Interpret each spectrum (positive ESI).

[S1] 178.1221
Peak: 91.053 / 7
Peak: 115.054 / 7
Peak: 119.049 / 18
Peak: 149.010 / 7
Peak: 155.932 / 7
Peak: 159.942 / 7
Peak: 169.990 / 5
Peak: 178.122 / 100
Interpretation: Ion formula C11H16NO+; adduct and structure open. Retention 142 s.
Peak assignments: 91.053 C7H7+ | 115.054 C9H7+ | 119.049 C8H7O+ | 178.122 precursor

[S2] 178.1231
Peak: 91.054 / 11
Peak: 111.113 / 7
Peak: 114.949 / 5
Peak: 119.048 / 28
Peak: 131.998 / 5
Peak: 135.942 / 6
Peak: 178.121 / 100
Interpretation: Ion formula C11H16NO+; adduct and structure open. Retention 240 s.
Peak assignments: 91.054 C7H7+ | 119.048 C8H7O+ | 178.121 precursor

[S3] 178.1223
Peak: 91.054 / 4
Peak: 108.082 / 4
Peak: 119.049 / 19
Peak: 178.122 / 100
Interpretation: Ion C11H16NO+, likely [M+H]+ of C11H15NO; structure open. Retention 262 s.
Peak assignments: 91.054 C7H7+ | 108.082 C7H10N+ | 119.049 C8H7O+ | 178.122 precursor

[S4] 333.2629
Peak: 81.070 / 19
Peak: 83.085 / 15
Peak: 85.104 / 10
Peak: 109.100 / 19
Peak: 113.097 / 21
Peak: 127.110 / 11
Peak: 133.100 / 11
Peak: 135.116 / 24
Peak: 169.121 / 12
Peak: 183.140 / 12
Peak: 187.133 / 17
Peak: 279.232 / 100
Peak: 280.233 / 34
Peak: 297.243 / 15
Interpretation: Ion C18H37O5+, likely [M+H]+ of C18H36O5; structure open. Retention 285 s.
Peak assignments: 81.070 C6H9+ | 83.085 C6H11+ | 109.100 C8H13+ | 133.100 C10H13+ | 135.116 C10H15+ | 187.133 C10H19O3+ | 279.232 C18H31O2+ | 297.243 C18H33O3+
Possible structures for C18H36O5 [M+H]+ (probability): 10,11,12-trihydroxyoctadecanoic acid, CCCCCCC(O)C(O)C(O)CCCCCCCCC(=O)O, p=0.09 | 9,11,12-trihydroxyoctadecanoic acid, CCCCCCC(O)C(O)CC(O)CCCCCCCC(=O)O, p=0.04 | 9,10,12-trihydroxyoctadecanoic acid, CCCCCCC(O)CC(O)C(O)CCCCCCCC(=O)O, p=0.04 | Isophloionolic acid, O=C(O)CCCCCCCC(O)C(O)CCCCCCCCO, p=0.03 | other, p=0.80

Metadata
Mass spectrometer: maXis
Study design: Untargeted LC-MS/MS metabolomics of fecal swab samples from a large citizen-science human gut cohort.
Run type: blank
Project: AmericanGut3K dataset
Repository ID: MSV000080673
